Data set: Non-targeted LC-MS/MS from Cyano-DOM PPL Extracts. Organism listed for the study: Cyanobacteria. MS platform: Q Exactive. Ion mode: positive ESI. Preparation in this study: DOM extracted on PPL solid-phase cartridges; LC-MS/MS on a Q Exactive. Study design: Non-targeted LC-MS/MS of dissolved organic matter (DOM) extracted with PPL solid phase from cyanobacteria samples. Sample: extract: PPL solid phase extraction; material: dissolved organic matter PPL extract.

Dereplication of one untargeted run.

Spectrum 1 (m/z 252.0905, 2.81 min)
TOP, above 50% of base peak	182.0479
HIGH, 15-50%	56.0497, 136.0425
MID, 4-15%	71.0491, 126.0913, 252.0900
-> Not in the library, but it fragments like Met-C4:0 (CCCC(=O)NC(CCSC)C(=O)O) offset by +31.9898 = +O2. (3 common, 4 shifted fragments) Ion C9H18NO5S+, neutral C9H17NO5S. Most simply two more oxygens, position undetermined. The scaffold is a hypothesis.
Annotated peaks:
- 252.0900 = C9H18NO5S+ (precursor)
- 182.0479 = C5H12NO4S+
- 136.0425 = C4H10NO2S+
- 126.0913 = C7H12NO+
- 71.0491 = C4H7O+
- 56.0497 = C3H6N+

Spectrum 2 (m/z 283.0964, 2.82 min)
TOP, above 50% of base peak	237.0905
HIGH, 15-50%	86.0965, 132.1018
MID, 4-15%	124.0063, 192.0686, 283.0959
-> C9H19N2O6S+; most likely C9H18N2O6S as [M+H]+. No structure assigned. Class: Carboxylic acids and derivatives. (p = 0.99).
Annotated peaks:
- 283.0959 = C9H19N2O6S+ (precursor)
- 237.0905 = C8H17N2O4S+
- 192.0686 = C7H14NO3S+
- 132.1018 = C6H14NO2+
- 124.0063 = C2H6NO3S+
- 86.0965 = C5H12N+
Chance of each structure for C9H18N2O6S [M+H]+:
- 0.13 CC(C)CC(NC(=O)C(N)CS(=O)(=O)O)C(=O)O (in silico)
- 0.09 2-[(2-amino-3-sulfopropanoyl)amino]-3-methylpentanoic acid, CCC(C)C(NC(=O)C(N)CS(=O)(=O)O)C(=O)O
- 0.78 other

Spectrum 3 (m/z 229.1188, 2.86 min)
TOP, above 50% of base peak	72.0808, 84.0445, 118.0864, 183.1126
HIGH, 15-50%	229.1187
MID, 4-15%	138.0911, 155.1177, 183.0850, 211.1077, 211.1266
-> Composition C10H17N2O4+; not identified further. Class: Carboxylic acids and derivatives. (p = 1.00).
Annotated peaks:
- 229.1187 = C10H17N2O4+ (precursor)
- 211.1077 = C10H15N2O3+
- 183.1126 = C9H15N2O2+
- 155.1177 = C8H15N2O+
- 138.0911 = C8H12NO+
- 118.0864 = C5H12NO2+
- 84.0445 = C4H6NO+
- 72.0808 = C4H10N+
Chance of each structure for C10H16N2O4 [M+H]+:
- 0.29 Pyroglutamylvaline, CC(C)C(NC(=O)C1CCC(=O)N1)C(=O)O
- 0.07 3-(3,6-dioxo-5-propan-2-ylpiperazin-2-yl)propanoic acid, CC(C)C1NC(=O)C(CCC(=O)O)NC1=O
- 0.64 other

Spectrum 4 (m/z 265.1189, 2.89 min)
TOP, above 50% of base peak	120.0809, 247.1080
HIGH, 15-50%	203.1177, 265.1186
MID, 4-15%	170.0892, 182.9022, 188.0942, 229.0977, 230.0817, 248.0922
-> C13H17N2O4+; most likely C13H16N2O4 as [M+H]+. No structure assigned. Class: Carboxylic acids and derivatives. (p = 0.92).
Annotated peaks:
- 265.1186 = C13H17N2O4+ (precursor)
- 248.0922 = C13H14NO4+
- 247.1080 = C13H15N2O3+
- 230.0817 = C13H12NO3+
- 229.0977 = C13H13N2O2+
- 203.1177 = C12H15N2O+
- 120.0809 = C8H10N+

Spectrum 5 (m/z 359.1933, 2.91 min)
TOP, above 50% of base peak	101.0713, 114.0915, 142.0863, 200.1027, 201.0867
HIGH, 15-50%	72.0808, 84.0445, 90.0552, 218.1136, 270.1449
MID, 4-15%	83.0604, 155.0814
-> C15H27N4O6+; most likely C15H26N4O6 as [M+H]+. No structure assigned. (p = 1.00).
Annotated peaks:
- 270.1449 = C12H20N3O4+
- 218.1136 = C8H16N3O4+
- 201.0867 = C8H13N2O4+
- 200.1027 = C8H14N3O3+
- 155.0814 = C7H11N2O2+
- 142.0863 = C7H12NO2+
- 114.0915 = C6H12NO+
- 101.0713 = C4H9N2O+
- 90.0552 = C3H8NO2+
- 84.0445 = C4H6NO+
- 83.0604 = C4H7N2+
- 72.0808 = C4H10N+
Chance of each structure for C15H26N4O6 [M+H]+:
- 0.13 CC(=O)NC(C(=O)NC(CCC(N)=O)C(=O)NC(C)C(=O)O)C(C)C (in silico)
- 0.87 other

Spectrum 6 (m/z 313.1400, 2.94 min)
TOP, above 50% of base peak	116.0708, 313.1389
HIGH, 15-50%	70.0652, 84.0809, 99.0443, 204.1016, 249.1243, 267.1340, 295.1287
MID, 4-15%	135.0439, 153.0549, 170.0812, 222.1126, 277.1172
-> Composition C14H21N2O6+; not identified further. Class: Carboxylic acids and derivatives. (p = 1.00).
Annotated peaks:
- 313.1389 = C14H21N2O6+ (precursor)
- 295.1287 = C14H19N2O5+
- 277.1172 = C14H17N2O4+
- 267.1340 = C13H19N2O4+
- 249.1243 = C13H17N2O3+
- 222.1126 = C12H16NO3+
- 204.1016 = C12H14NO2+
- 170.0812 = C8H12NO3+
- 153.0549 = C8H9O3+
- 135.0439 = C8H7O2+
- 116.0708 = C5H10NO2+
- 99.0443 = C5H7O2+
- 84.0809 = C5H10N+
- 70.0652 = C4H8N+

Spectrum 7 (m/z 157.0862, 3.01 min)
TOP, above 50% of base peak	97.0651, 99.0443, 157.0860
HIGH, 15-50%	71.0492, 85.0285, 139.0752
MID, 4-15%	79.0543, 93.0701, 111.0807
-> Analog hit: Monomethyl glutaric acid | COC(=O)CCCC(=O)O | [M+H-H2O]+ | delta +28.0313 | +C2H4. (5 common, 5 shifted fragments) That gives C8H13O3+. Treat the relationship as a lead only.
Annotated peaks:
- 157.0860 = C8H13O3+ (precursor)
- 139.0752 = C8H11O2+
- 111.0807 = C7H11O+
- 99.0443 = C5H7O2+
- 97.0651 = C6H9O+
- 93.0701 = C7H9+
- 85.0285 = C4H5O2+
- 71.0492 = C4H7O+

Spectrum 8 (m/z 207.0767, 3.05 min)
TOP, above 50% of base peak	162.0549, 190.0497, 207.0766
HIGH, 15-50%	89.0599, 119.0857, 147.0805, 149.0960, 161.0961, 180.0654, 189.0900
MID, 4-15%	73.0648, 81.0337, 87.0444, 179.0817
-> Composition C10H11N2O3+; not identified further. (p = 0.99).
Annotated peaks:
- 207.0766 = C10H11N2O3+ (precursor)
- 190.0497 = C10H8NO3+
- 180.0654 = C9H10NO3+
- 179.0817 = C9H11N2O2+
- 162.0549 = C9H8NO2+
- 119.0857 = C9H11+
- 87.0444 = C4H7O2+
- 81.0337 = C5H5O+

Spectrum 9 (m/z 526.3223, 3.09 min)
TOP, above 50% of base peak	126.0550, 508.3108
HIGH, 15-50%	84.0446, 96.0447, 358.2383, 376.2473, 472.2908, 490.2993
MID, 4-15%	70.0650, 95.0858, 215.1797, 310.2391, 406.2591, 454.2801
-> Best ion formula, uncertain: C24H48NO11+. (p = 0.65).
Annotated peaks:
- 508.3108 = C24H46NO10+
- 490.2993 = C24H44NO9+
- 472.2908 = C24H42NO8+
- 454.2801 = C24H40NO7+
- 406.2591 = C23H36NO5+
- 376.2473 = C22H34NO4+
- 215.1797 = C16H23+
- 126.0550 = C6H8NO2+
- 96.0447 = C5H6NO+
- 95.0858 = C7H11+
- 84.0446 = C4H6NO+
- 70.0650 = C4H8N+

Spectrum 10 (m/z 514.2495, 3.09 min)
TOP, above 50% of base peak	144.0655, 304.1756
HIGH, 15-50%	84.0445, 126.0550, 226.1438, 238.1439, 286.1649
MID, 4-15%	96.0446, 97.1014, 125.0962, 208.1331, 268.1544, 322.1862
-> Best ion formula, uncertain: C21H40NO13+. (p = 0.63).
Annotated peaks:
- 322.1862 = C14H28NO7+
- 304.1756 = C14H26NO6+
- 286.1649 = C14H24NO5+
- 268.1544 = C14H22NO4+
- 238.1439 = C13H20NO3+
- 226.1438 = C12H20NO3+
- 208.1331 = C12H18NO2+
- 144.0655 = C6H10NO3+
- 126.0550 = C6H8NO2+
- 125.0962 = C8H13O+
- 97.1014 = C7H13+
- 96.0446 = C5H6NO+
- 84.0445 = C4H6NO+

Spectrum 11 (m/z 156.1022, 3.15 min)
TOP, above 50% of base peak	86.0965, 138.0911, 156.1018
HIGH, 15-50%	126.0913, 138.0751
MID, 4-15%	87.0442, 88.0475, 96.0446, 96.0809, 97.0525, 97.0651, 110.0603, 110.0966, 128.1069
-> C8H14NO2+; most likely C8H13NO2 as [M+H]+. No structure assigned. (p = 0.84).
Annotated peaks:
- 156.1018 = C8H14NO2+ (precursor)
- 138.0911 = C8H12NO+
- 128.1069 = C7H14NO+
- 126.0913 = C7H12NO+
- 110.0966 = C7H12N+
- 110.0603 = C6H8NO+
- 97.0651 = C6H9O+
- 96.0809 = C6H10N+
- 96.0446 = C5H6NO+
- 87.0442 = C4H7O2+
- 86.0965 = C5H12N+

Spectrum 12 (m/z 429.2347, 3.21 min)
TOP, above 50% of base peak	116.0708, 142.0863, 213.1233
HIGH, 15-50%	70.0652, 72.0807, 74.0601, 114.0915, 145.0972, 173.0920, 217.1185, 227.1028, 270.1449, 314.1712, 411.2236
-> C19H33N4O7+; most likely C19H32N4O7 as [M+H]+. No structure assigned. Class: Carboxylic acids and derivatives. (p = 1.00).
Annotated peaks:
- 411.2236 = C19H31N4O6+
- 314.1712 = C14H24N3O5+
- 270.1449 = C12H20N3O4+
- 227.1028 = C10H15N2O4+
- 217.1185 = C9H17N2O4+
- 213.1233 = C10H17N2O3+
- 173.0920 = C7H13N2O3+
- 145.0972 = C6H13N2O2+
- 142.0863 = C7H12NO2+
- 116.0708 = C5H10NO2+
- 114.0915 = C6H12NO+
- 74.0601 = C3H8NO+
- 72.0807 = C4H10N+
- 70.0652 = C4H8N+

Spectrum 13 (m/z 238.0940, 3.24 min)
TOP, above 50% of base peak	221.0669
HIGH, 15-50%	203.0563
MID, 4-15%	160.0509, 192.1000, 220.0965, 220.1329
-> Composition C9H12N5O3+; not identified further. (p = 0.99).
Annotated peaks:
- 221.0669 = C9H9N4O3+
- 203.0563 = C9H7N4O2+
- 160.0509 = C8H6N3O+

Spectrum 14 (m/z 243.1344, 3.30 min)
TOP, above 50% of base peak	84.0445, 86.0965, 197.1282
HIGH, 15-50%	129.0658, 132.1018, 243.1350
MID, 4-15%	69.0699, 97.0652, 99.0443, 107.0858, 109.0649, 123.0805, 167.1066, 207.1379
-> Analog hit: Pyroglutamylvaline | CC(C)C(NC(=O)C1CCC(=O)N1)C(=O)O | [M+H]+ | delta +14.0157 | +CH2. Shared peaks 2, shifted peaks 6. So [M+H]+ of C11H18N2O4. The link is tentative.
Annotated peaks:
- 243.1350 = C11H19N2O4+ (precursor)
- 197.1282 = C10H17N2O2+
- 132.1018 = C6H14NO2+
- 129.0658 = C5H9N2O2+
- 86.0965 = C5H12N+
- 84.0445 = C4H6NO+
- 69.0699 = C5H9+

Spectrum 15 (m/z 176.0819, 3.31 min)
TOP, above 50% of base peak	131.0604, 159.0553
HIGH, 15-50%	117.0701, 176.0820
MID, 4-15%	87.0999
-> C9H10N3O+; most likely C9H9N3O as [M+H]+. No structure assigned. (p = 0.93).
Annotated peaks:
- 176.0820 = C9H10N3O+ (precursor)
- 159.0553 = C9H7N2O+
- 131.0604 = C8H7N2+
Chance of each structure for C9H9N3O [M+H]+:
- 0.32 2-(1H-benzimidazol-2-yl)acetamide, NC(=O)Cc1nc2ccccc2[nH]1
- 0.03 1,2-dihydroquinazoline-2-carboxamide, NC(=O)C1N=Cc2ccccc2N1
- 0.65 other

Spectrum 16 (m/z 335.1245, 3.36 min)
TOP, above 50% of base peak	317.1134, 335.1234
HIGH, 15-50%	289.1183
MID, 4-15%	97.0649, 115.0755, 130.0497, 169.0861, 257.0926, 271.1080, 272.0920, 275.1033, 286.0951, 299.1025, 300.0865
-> C16H19N2O6+; most likely C16H18N2O6 as [M+H]+. No structure assigned. (p = 0.83).
Annotated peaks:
- 335.1234 = C16H19N2O6+ (precursor)
- 317.1134 = C16H17N2O5+
- 300.0865 = C16H14NO5+
- 299.1025 = C16H15N2O4+
- 289.1183 = C15H17N2O4+
- 275.1033 = C14H15N2O4+
- 272.0920 = C15H14NO4+
- 271.1080 = C15H15N2O3+
- 257.0926 = C14H13N2O3+
- 169.0861 = C9H13O3+
- 130.0497 = C5H8NO3+
- 115.0755 = C6H11O2+
- 97.0649 = C6H9O+

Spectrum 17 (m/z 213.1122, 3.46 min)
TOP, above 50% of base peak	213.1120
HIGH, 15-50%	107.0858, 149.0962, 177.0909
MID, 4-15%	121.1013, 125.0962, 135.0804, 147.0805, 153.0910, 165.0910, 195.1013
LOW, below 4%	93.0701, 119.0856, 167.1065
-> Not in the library, but it fragments like 7,8-dihydroxy-3,5,7-trimethyl-8,8a-dihydro-1H-isochromen-6(7H)-one (CC1=CC2=C(C)C(=O)C(C)(O)C(O)C2CO1) offset by -12.0000 = -C. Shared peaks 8, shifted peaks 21. So [M+H]+ of C11H16O4. The scaffold is a hypothesis.
Annotated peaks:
- 213.1120 = C11H17O4+ (precursor)
- 195.1013 = C11H15O3+
- 177.0909 = C11H13O2+
- 167.1065 = C10H15O2+
- 165.0910 = C10H13O2+
- 153.0910 = C9H13O2+
- 149.0962 = C10H13O+
- 147.0805 = C10H11O+
- 135.0804 = C9H11O+
- 125.0962 = C8H13O+
- 121.1013 = C9H13+
- 119.0856 = C9H11+
- 107.0858 = C8H11+
- 93.0701 = C7H9+

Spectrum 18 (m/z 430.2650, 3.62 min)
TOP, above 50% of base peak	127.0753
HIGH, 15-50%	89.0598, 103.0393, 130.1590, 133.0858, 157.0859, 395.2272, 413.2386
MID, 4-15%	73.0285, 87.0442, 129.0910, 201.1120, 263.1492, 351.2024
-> C18H40NO10+; most likely C18H36O10 as [M+NH4]+. No structure assigned. (p = 0.96).
Annotated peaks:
- 413.2386 = C18H37O10+
- 395.2272 = C18H35O9+
- 351.2024 = C16H31O8+
- 201.1120 = C10H17O4+
- 157.0859 = C8H13O3+
- 133.0858 = C6H13O3+
- 129.0910 = C7H13O2+
- 127.0753 = C7H11O2+
- 103.0393 = C4H7O3+
- 89.0598 = C4H9O2+
- 87.0442 = C4H7O2+
- 73.0285 = C3H5O2+

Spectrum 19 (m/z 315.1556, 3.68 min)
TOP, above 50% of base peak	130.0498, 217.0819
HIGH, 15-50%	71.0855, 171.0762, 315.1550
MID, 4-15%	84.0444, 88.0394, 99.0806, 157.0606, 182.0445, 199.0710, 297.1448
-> Composition C14H23N2O6+; not identified further. Class: Carboxylic acids and derivatives. (p = 1.00).
Annotated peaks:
- 315.1550 = C14H23N2O6+ (precursor)
- 297.1448 = C14H21N2O5+
- 217.0819 = C8H13N2O5+
- 199.0710 = C8H11N2O4+
- 182.0445 = C8H8NO4+
- 171.0762 = C7H11N2O3+
- 157.0606 = C6H9N2O3+
- 130.0498 = C5H8NO3+
- 99.0806 = C6H11O+
- 88.0394 = C3H6NO2+
- 84.0444 = C4H6NO+
- 71.0855 = C5H11+

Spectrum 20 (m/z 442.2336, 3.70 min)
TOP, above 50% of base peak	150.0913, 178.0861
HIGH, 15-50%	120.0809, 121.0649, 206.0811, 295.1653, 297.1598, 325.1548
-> C24H32N3O5+; most likely C24H31N3O5 as [M+H]+. No structure assigned. Class: Carboxylic acids and derivatives. (p = 0.99).
Annotated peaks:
- 325.1548 = C19H21N2O3+
- 297.1598 = C18H21N2O2+
- 295.1653 = C15H23N2O4+
- 206.0811 = C11H12NO3+
- 178.0861 = C10H12NO2+
- 150.0913 = C9H12NO+
- 121.0649 = C8H9O+
- 120.0809 = C8H10N+
